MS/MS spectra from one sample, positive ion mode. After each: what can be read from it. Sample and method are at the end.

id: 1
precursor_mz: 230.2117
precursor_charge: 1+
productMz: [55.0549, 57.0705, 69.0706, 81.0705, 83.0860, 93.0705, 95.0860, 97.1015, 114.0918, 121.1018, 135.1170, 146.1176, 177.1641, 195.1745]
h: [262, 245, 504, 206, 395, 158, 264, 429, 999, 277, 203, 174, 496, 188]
annotation: ["C4H7+", "C4H9+", "C5H9+", "C6H9+", "C6H11+", "C7H9+", "C7H11+", "C7H13+", null, "C9H13+", "C10H15+", null, "C13H21+", "C13H23O+"]
Result: Ion formula C13H28NO2+; adduct and structure open. Retention 416 s.

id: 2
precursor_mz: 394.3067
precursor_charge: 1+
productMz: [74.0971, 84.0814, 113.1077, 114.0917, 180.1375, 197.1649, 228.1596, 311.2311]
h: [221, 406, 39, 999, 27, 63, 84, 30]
annotation: ["C4H12N+", "C5H10N+", null, "C6H12NO+", null, "C11H21N2O+", "C12H22NO3+", null]
Result: Formula only (level 4): C22H39N3O3, [M+H]+. Retention 416 s.

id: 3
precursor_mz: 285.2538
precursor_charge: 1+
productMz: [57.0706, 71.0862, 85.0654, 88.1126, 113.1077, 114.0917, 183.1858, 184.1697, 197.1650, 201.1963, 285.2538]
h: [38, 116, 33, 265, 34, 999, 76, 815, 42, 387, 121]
annotation: [null, "C5H11+", null, "C5H14N+", null, "C6H12NO+", "C11H23N2+", "C11H22NO+", "C11H21N2O+", "C11H25N2O+", "C16H33N2O2+ (precursor)"]
Result: Ion formula C16H33N2O2+; adduct and structure open. Class: Fatty Acyls. Retention 422 s.

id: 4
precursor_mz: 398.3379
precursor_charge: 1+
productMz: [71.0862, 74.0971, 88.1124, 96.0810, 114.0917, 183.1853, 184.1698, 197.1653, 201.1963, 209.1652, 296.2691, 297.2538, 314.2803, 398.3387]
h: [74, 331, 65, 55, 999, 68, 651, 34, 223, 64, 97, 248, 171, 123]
annotation: ["C5H11+", "C4H12N+", "C5H14N+", "C6H10N+", "C6H12NO+", "C11H23N2+", "C11H22NO+", null, "C11H25N2O+", "C12H21N2O+", null, "C17H33N2O2+", null, "C22H44N3O3+ (precursor)"]
Result: Likely formula C22H43N3O3 ([M+H]+, ion C22H44N3O3+). Class: Fatty Acyls. Retention 423 s.

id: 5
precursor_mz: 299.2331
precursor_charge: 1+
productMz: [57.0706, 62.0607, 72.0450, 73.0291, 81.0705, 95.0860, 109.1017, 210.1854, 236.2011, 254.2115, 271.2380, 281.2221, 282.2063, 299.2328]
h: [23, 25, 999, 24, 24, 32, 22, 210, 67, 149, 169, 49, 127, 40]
annotation: [null, null, "C3H6NO+", null, null, null, null, "C13H24NO+", "C15H26NO+", "C15H28NO2+", "C15H31N2O2+", null, null, "C16H31N2O3+ (precursor)"]
Result: Tentative composition C16H31N2O3+. Retention 424 s.

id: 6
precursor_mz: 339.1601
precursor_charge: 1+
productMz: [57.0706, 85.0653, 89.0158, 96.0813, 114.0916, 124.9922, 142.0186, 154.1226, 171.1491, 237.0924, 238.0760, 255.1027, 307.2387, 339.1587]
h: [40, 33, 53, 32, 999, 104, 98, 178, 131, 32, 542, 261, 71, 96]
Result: No confident match or formula. Retention 426 s.

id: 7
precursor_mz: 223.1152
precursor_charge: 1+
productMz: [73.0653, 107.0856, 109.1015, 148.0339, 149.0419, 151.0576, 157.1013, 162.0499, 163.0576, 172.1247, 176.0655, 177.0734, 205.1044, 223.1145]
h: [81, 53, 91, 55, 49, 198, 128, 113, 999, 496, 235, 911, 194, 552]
annotation: ["C4H9O+", "C8H11+", "C8H13+", null, "C9H9S+", "C9H11S+", "C12H13+", "C10H10S+•", "C10H11S+", "C13H16+•", "C11H12S+•", "C11H13S+", "C13H17S+", "C13H19OS+ (precursor)"]
Result: Likely formula C13H18OS ([M+H]+, ion C13H19OS+). Retention 427 s.

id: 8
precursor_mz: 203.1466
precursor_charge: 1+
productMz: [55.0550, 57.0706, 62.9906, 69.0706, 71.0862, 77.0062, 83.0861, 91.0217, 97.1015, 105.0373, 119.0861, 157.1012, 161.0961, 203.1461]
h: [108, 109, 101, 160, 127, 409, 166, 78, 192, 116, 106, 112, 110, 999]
annotation: ["C4H7+", "C4H9+", "CH3OS+", "C5H9+", "C5H11+", "C2H5OS+", "C6H11+", "C3H7OS+", "C7H13+", "C4H9OS+", null, null, null, "C11H23OS+ (precursor)"]
Result: Ion formula C11H23OS+; adduct and structure open. Retention 432 s.

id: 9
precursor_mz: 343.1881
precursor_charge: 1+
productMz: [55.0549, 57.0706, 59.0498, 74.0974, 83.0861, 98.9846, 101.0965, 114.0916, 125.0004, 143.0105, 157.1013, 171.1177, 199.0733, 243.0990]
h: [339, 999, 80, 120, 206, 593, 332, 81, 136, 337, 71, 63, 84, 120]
annotation: ["C4H7+", "C4H9+", "C3H7O+", null, "C6H11+", "H4O4P+", "C6H13O+", null, "C2H6O4P+", "C2H8O5P+", "C12H13+", "C13H15+", "C6H16O5P+", null]
Result: Likely formula C14H31O7P ([M+H]+, ion C14H32O7P+). Class: Organic phosphoric acids and derivatives. Retention 445 s.
Possible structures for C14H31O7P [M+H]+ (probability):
24% bis(2-butoxyethyl) 2-hydroxyethyl phosphate, CCCCOCCOP(=O)(OCCO)OCCOCCCC
5% CCCCOCCOCCOP(=O)(O)OCCOCCCC (in silico)
71% not listed

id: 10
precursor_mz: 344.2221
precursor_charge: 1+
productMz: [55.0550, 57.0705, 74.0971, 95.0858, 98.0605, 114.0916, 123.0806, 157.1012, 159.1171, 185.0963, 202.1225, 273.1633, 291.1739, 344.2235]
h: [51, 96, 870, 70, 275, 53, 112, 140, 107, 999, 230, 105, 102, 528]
annotation: ["C4H7+", "C4H9+", "C4H12N+", "C7H11+", "C5H8NO+", "C6H12NO+", "C8H11O+", "C12H13+", "C12H15+", "C13H13O+", "C13H16NO+", null, null, "C21H30NO3+ (precursor)"]
Result: Tentative composition C21H30NO3+. Retention 447 s.

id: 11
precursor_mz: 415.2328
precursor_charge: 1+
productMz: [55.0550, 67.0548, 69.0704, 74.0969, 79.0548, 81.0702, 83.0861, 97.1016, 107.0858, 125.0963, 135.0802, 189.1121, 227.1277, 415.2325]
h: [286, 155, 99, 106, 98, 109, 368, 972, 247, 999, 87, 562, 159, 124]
annotation: ["C4H7+", "C5H7+", "C5H9+", null, "C6H7+", "C6H9+", "C6H11+", "C7H13+", "C8H11+", "C8H13O+", "C9H11O+", "C9H17O4+", "C12H19O4+", "C21H35O8+ (precursor)"]
Result: Ion formula C21H35O8+; adduct and structure open. Retention 447 s.

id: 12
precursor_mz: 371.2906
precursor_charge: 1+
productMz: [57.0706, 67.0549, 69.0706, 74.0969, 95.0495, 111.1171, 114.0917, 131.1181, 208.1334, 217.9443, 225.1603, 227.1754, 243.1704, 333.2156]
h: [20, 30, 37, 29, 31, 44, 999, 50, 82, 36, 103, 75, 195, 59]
annotation: [null, null, null, null, null, "C8H15+", "C6H12NO+", "C6H15N2O+", null, null, "C12H21N2O2+", "C12H23N2O2+", "C12H23N2O3+", null]
Result: Ion formula C20H39N2O4+; adduct and structure open. Retention 449 s.

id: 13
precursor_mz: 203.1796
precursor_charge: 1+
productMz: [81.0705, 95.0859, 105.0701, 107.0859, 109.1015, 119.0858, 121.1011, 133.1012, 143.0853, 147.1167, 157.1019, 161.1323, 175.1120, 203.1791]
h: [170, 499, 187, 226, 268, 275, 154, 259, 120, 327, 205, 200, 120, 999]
annotation: ["C6H9+", "C7H11+", "C8H9+", "C8H11+", "C8H13+", "C9H11+", "C9H13+", "C10H13+", null, "C11H15+", null, "C12H17+", null, "C15H23+ (precursor)"]
Result: Ion formula C15H23+; adduct and structure open. Retention 459 s.

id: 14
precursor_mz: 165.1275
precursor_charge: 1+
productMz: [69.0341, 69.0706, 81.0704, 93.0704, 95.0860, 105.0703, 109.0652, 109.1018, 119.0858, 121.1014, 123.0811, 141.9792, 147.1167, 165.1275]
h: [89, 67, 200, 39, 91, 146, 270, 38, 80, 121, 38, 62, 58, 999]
annotation: ["C4H5O+", "C5H9+", "C6H9+", "C7H9+", "C7H11+", "C8H9+", "C7H9O+", "C8H13+", "C9H11+", "C9H13+", "C8H11O+", null, "C11H15+", "C11H17O+ (precursor)"]
Result: Ion formula C11H17O+; adduct and structure open. Retention 479 s.

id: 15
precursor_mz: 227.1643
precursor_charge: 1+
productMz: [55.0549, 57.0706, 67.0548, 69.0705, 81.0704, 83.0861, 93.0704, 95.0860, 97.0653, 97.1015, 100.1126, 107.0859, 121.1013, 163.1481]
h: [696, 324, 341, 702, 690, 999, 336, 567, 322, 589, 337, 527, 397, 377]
annotation: ["C4H7+", "C4H9+", "C5H7+", "C5H9+", "C6H9+", "C6H11+", "C7H9+", "C7H11+", "C6H9O+", "C7H13+", null, "C8H11+", "C9H13+", "C12H19+"]
Result: Ion formula C13H23O3+; adduct and structure open. Retention 482 s.

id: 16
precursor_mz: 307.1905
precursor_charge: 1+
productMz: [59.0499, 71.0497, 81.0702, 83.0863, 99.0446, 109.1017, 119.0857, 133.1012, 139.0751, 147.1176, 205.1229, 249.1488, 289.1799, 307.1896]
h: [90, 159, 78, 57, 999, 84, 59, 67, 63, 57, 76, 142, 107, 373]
annotation: ["C3H7O+", "C4H7O+", "C6H9+", "C6H11+", "C5H7O2+", "C8H13+", "C9H11+", "C10H13+", "C8H11O2+", "C11H15+", "C13H17O2+", "C15H21O3+", "C18H25O3+", "C18H27O4+ (precursor)"]
Result: Ion formula C18H27O4+; adduct and structure open. Retention 484 s.

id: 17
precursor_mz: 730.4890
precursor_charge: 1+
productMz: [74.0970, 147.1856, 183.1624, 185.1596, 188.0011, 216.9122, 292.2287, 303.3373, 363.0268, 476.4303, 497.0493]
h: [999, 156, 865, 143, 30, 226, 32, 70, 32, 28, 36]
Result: Unassigned. Retention 488 s.

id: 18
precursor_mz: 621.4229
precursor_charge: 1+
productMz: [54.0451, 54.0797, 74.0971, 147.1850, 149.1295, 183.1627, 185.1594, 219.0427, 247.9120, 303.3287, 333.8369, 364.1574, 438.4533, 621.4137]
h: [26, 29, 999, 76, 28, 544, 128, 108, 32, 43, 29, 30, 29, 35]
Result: Not annotated. Retention 488 s.

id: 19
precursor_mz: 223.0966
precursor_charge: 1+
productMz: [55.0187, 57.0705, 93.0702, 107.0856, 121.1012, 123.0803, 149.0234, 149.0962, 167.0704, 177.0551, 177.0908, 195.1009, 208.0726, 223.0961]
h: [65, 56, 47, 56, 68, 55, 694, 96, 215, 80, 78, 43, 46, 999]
annotation: ["C3H3O+", "C4H9+", "C7H9+", "C8H11+", "C9H13+", "C8H11O+", "C8H5O3+", "C10H13O+", "C9H11O3+", "C10H9O3+", "C11H13O2+", null, null, "C12H15O4+ (precursor)"]
Result: Likely formula C12H14O4 ([M+H]+, ion C12H15O4+). Retention 489 s.

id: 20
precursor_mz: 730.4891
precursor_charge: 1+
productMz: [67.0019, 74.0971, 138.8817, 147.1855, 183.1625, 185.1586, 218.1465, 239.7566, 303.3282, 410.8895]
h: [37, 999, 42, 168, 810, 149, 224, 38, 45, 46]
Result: No annotation. Retention 493 s.

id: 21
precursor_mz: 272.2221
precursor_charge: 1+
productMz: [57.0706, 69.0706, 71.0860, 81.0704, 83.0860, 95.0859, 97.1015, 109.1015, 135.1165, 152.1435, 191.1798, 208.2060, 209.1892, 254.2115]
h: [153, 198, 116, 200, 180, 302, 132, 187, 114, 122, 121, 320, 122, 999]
annotation: ["C4H9+", "C5H9+", "C5H11+", "C6H9+", "C6H11+", "C7H11+", "C7H13+", "C8H13+", "C10H15+", "C10H18N+", "C14H23+", "C14H26N+", null, "C15H28NO2+"]
Result: Likely formula C15H29NO3 ([M+H]+, ion C15H30NO3+). Retention 494 s.
Possible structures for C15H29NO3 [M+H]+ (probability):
16% 15-amino-15-oxopentadecanoic acid, NC(=O)CCCCCCCCCCCCCC(=O)O (in silico)
84% not listed

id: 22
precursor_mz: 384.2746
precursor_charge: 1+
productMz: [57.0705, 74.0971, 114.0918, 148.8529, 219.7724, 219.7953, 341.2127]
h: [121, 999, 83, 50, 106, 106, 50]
annotation: ["C4H9+", "C4H12N+", "C6H12NO+", null, null, null, null]
Result: Ion formula C21H38NO5+; adduct and structure open. Retention 501 s.

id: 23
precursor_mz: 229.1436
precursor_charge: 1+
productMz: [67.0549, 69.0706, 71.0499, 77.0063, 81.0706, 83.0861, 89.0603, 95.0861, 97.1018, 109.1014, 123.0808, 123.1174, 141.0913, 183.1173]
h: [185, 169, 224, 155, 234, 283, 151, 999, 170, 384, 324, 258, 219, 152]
annotation: ["C5H7+", "C5H9+", "C4H7O+", null, "C6H9+", "C6H11+", "C4H9O2+", "C7H11+", "C7H13+", "C8H13+", "C8H11O+", "C9H15+", "C8H13O2+", null]
Result: Likely formula C12H20O4 ([M+H]+, ion C12H21O4+). Retention 506 s.

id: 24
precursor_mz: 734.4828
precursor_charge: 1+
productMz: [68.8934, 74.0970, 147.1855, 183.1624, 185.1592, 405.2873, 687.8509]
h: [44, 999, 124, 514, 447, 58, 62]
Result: Not annotated. Retention 518 s.

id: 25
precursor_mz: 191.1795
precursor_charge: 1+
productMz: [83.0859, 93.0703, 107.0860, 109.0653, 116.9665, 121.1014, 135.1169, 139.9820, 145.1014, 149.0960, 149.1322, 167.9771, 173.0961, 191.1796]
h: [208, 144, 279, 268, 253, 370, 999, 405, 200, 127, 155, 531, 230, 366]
annotation: ["C6H11+", "C7H9+", "C8H11+", null, null, "C9H13+", "C10H15+", null, null, null, "C11H17+", null, null, "C14H23+ (precursor)"]
Result: Ion formula C14H23+; adduct and structure open. Retention 527 s.

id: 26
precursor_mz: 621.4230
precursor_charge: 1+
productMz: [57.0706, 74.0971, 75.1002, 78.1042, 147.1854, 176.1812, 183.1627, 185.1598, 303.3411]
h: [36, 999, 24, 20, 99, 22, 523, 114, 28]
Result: Unknown. Retention 540 s.

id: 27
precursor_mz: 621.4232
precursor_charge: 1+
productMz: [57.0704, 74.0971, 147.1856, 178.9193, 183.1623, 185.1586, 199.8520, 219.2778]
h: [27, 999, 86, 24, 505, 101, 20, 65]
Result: No annotation. Retention 545 s.

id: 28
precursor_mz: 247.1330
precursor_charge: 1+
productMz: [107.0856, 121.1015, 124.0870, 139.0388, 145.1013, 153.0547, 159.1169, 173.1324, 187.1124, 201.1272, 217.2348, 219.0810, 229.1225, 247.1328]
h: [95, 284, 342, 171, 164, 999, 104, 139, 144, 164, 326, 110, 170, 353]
annotation: ["C8H11+", "C9H13+", null, "C7H7O3+", "C11H13+", "C8H9O3+", "C12H15+", "C13H17+", "C13H15O+", "C14H17O+", null, null, "C15H17O2+", "C15H19O3+ (precursor)"]
Result: Ion formula C15H19O3+; adduct and structure open. Retention 548 s.

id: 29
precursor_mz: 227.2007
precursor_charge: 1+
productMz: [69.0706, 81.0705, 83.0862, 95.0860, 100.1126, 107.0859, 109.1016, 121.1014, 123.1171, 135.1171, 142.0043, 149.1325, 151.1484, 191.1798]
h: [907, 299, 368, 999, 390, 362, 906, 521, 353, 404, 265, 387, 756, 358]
annotation: ["C5H9+", "C6H9+", "C6H11+", "C7H11+", null, "C8H11+", "C8H13+", "C9H13+", "C9H15+", null, null, "C11H17+", "C11H19+", "C14H23+"]
Result: Likely formula C14H26O2 ([M+H]+, ion C14H27O2+). Retention 554 s.

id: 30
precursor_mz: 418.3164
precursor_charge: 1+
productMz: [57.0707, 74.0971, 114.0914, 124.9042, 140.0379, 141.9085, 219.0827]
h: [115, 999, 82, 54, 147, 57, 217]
annotation: ["C4H9+", "C4H12N+", "C6H12NO+", null, null, null, null]
Result: Ion formula C22H44NO6+; adduct and structure open. This ion alone may not settle the call. Retention 554 s.

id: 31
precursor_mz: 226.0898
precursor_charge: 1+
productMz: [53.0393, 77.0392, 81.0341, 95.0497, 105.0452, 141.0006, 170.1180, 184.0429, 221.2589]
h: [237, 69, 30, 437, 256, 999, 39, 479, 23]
annotation: ["C4H5+", "C6H5+", null, "C6H7O+", null, "C6H5O2S+", null, "C8H10NO2S+", null]
Result: Likely formula C11H15NO2S ([M+H]+, ion C11H16NO2S+). Class: Benzene and substituted derivatives. Retention 555 s.
Possible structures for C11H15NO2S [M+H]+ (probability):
19% N-pent-4-en-2-ylbenzenesulfonamide, C=CCC(C)NS(=O)(=O)c1ccccc1
81% not listed

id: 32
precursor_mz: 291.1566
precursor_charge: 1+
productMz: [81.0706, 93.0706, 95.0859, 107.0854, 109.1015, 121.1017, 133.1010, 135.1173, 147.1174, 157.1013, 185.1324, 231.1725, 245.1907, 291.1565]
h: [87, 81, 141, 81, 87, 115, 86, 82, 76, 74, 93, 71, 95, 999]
annotation: ["C6H9+", "C7H9+", "C7H11+", "C8H11+", "C8H13+", "C9H13+", "C10H13+", "C10H15+", "C11H15+", "C12H13+", "C14H17+", null, null, "C15H24NaO4+ (precursor)"]
Result: Ion formula C15H24NaO4+; adduct and structure open. This ion alone may not settle the call. Retention 564 s.

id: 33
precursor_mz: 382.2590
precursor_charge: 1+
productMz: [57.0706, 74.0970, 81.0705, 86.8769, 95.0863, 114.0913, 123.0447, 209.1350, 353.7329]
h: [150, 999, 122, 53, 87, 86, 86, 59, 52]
annotation: ["C4H9+", "C4H12N+", "C6H9+", null, "C7H11+", "C6H12NO+", "C7H7O2+", null, null]
Result: Ion formula C21H36NO5+; adduct and structure open. Retention 568 s.

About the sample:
Source given for the study: environmental samples
Acquired on: Q Exactive HF
Preparation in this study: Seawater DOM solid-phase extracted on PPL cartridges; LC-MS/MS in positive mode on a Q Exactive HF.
Sample: setting: incubation experiment E1; extract: PPL solid-phase extraction; material: seawater dissolved organic matter; method: LC-MS/MS positive mode, Q Exactive HF
Title: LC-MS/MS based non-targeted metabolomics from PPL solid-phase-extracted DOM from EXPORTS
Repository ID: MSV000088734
